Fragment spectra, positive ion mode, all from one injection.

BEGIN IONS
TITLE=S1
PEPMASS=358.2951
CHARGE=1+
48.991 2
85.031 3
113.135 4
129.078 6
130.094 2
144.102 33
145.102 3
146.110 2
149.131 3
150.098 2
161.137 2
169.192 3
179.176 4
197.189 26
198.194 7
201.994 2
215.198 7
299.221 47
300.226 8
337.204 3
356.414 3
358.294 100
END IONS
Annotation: The ion is C20H40NO4+. Class: Fatty Acyls. Observed at 8.0 min.
Peaks:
m/z 48.991 HO3+
m/z 144.102 C7H14NO2+
m/z 149.131 C11H17+
m/z 197.189 C13H25O+
m/z 299.221 C17H31O4+
m/z 358.294 C20H40NO4+ (precursor)

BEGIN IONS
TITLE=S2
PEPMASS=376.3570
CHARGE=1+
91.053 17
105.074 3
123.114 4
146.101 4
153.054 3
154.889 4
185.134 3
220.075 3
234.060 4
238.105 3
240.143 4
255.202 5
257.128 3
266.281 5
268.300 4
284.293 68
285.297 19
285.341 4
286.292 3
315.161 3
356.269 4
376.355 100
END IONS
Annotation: The ion is C25H46NO+. Class: Benzene and substituted derivatives. Observed at 8.1 min.
Peaks:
m/z 91.053 C7H7+
m/z 284.293 C18H38NO+
m/z 376.355 C25H46NO+ (precursor)

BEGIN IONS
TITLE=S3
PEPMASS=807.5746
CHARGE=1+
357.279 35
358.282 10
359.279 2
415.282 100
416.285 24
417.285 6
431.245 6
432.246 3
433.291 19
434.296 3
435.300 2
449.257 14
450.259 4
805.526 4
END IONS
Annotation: The ion is C48H80NaO8+. Class: Steroids and steroid derivatives. Observed at 8.2 min.
Peaks:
m/z 357.279 C24H37O2+

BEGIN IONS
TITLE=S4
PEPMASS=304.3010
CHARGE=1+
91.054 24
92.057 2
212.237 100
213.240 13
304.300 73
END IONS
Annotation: [M]+ of C21H38N: Benzododecinium, CCCCCCCCCCCC[N+](C)(C)Cc1ccccc1, or an isomer much like it. Class: Benzene and substituted derivatives. Observed at 8.8 min.
Peaks:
m/z 91.054 C7H7+
m/z 212.237 C14H30N+
m/z 304.300 C21H38N+ (precursor)
Possible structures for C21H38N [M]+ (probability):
Benzododecinium, CCCCCCCCCCCC[N+](C)(C)Cc1ccccc1 97%
none of these 3%

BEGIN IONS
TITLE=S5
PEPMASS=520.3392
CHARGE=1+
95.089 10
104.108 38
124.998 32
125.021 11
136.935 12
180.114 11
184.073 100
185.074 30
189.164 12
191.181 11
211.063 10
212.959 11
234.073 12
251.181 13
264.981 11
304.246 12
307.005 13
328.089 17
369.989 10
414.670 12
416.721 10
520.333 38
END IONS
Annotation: LPC 18:2, C26H50NO7P, [M+H]+; lysophosphatidylcholine by its class-specific fragments. Observed at 8.8 min.
Peaks:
m/z 184.073 C5H15NO4P+
m/z 189.164 C14H21+
m/z 234.073 C5H17NO7P+
m/z 304.246 C16H34NO4+
m/z 520.333 C26H51NO7P+ (precursor)

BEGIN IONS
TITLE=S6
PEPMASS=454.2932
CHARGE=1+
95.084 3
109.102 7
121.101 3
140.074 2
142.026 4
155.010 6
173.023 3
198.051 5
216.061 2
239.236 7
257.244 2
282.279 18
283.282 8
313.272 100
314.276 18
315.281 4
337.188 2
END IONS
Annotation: LPE 16:0, C21H44NO7P, [M+H]+; lysophosphatidylethanolamine by its class-specific fragments. The spectrum gives chain length, not branching or attachment site. Observed at 9.1 min.
Peaks:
m/z 109.102 C8H13+
m/z 155.010 C3H8O5P+
m/z 198.051 C5H13NO5P+
m/z 239.236 C16H31O+
m/z 282.279 C18H36NO+
m/z 313.272 C19H37O3+

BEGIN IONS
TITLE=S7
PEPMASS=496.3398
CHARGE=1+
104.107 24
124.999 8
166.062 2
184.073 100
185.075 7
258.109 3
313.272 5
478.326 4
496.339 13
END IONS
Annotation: Lipid: LPC 16:0 (C24H50NO7P, [M+H]+). Observed at 9.1 min.
Peaks:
m/z 104.107 C5H14NO+
m/z 124.999 C2H6O4P+
m/z 184.073 C5H15NO4P+
m/z 313.272 C19H37O3+
m/z 496.339 C24H51NO7P+ (precursor)

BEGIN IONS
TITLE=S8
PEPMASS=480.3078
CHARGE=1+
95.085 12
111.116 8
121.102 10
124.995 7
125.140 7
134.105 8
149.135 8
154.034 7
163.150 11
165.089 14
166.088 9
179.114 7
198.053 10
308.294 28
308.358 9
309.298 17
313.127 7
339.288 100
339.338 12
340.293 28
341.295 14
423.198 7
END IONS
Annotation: lysophosphatidylethanolamine; LPE 18:1; C23H46NO7P; [M+H]+. The chain is known only by its carbons and double bonds. Observed at 9.3 min.
Peaks:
m/z 95.085 C7H11+
m/z 111.116 C8H15+
m/z 121.102 C9H13+
m/z 308.294 C20H38NO+
m/z 339.288 C21H39O3+

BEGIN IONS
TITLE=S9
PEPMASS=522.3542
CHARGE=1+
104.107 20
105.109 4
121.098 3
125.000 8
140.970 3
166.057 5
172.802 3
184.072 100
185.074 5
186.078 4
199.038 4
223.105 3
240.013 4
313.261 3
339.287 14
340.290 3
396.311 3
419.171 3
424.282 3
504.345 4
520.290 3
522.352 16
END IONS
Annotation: Fragments are those of a lysophosphatidylcholine. Mass fits LPC 18:1, C26H52NO7P, as [M+H]+. The chain is known only by its carbons and double bonds. Observed at 9.4 min.
Peaks:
m/z 104.107 C5H14NO+
m/z 125.000 C2H6O4P+
m/z 184.072 C5H15NO4P+
m/z 339.287 C21H39O3+
m/z 522.352 C26H53NO7P+ (precursor)

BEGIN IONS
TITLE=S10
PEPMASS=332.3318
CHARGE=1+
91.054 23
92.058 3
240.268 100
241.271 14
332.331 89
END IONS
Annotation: [M]+ of C23H42N: Benzyl-dimethyl-tetradecylammonium, CCCCCCCCCCCCCC[N+](C)(C)Cc1ccccc1, or an isomer much like it. Class: Benzene and substituted derivatives. Observed at 9.8 min.
Peaks:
m/z 91.054 C7H7+
m/z 240.268 C16H34N+
m/z 332.331 C23H42N+ (precursor)
Possible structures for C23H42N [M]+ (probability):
Benzyl-dimethyl-tetradecylammonium, CCCCCCCCCCCCCC[N+](C)(C)Cc1ccccc1 97%
none of these 3%

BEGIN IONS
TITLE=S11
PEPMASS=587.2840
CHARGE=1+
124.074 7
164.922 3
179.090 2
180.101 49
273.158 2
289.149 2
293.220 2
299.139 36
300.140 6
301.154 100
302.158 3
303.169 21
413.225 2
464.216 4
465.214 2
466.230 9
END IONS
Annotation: Ion C33H39N4O6+, likely [M+H]+ of C33H38N4O6; structure open. Class: Tetrapyrroles and derivatives. Observed at 9.8 min.
Peaks:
m/z 180.101 C10H14NO2+
m/z 299.139 C17H19N2O3+
m/z 301.154 C17H21N2O3+
m/z 303.169 C17H23N2O3+
m/z 464.216 C26H30N3O5+
m/z 466.230 C26H32N3O5+
Possible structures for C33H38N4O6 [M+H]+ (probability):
C=CC1=C(C)C(=Cc2[nH]c(Cc3[nH]c(CC4NC(=O)C(C)=C4C=C)c(C)c3CCC(=O)O)c(CCC(=O)O)c2C)NC1=O 30%
none of these 70%

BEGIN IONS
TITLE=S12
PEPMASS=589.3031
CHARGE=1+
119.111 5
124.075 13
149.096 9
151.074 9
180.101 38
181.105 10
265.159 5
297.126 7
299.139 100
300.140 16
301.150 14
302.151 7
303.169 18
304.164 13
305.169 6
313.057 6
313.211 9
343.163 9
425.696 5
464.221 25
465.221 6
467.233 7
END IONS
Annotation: Ion C33H41N4O6+, likely [M+H]+ of C33H40N4O6; structure open. Class: Tetrapyrroles and derivatives. Observed at 10.0 min.
Peaks:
m/z 124.075 C7H10NO+
m/z 149.096 C10H13O+
m/z 180.101 C10H14NO2+
m/z 297.126 C22H17O+
m/z 299.139 C17H19N2O3+
m/z 301.150 C12H21N4O5+
m/z 303.169 C17H23N2O3+
m/z 304.164 C16H22N3O3+
m/z 313.211 C16H29N2O4+
m/z 343.163 C19H23N2O4+
m/z 464.221 C31H30NO3+

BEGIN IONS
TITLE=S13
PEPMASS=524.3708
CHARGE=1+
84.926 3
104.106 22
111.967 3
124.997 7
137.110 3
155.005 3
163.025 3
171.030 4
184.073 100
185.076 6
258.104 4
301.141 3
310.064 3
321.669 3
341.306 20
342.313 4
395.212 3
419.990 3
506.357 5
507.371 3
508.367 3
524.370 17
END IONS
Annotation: Level 3: LPC 18:0 | C26H54NO7P | [M+H]+. Observed at 10.1 min.
Peaks:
m/z 104.106 C5H14NO+
m/z 184.073 C5H15NO4P+
m/z 341.306 C24H39N+•
m/z 342.313 C24H40N+
m/z 506.357 C26H53NO6P+
m/z 524.370 C26H55NO7P+ (precursor)

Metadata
Organisms in the study include: Homo sapiens, Rattus norvegicus
Acquired on: maXis
Preparation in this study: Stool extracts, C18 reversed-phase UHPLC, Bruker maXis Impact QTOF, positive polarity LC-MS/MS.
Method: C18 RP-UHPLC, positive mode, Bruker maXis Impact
Material: stool
Study: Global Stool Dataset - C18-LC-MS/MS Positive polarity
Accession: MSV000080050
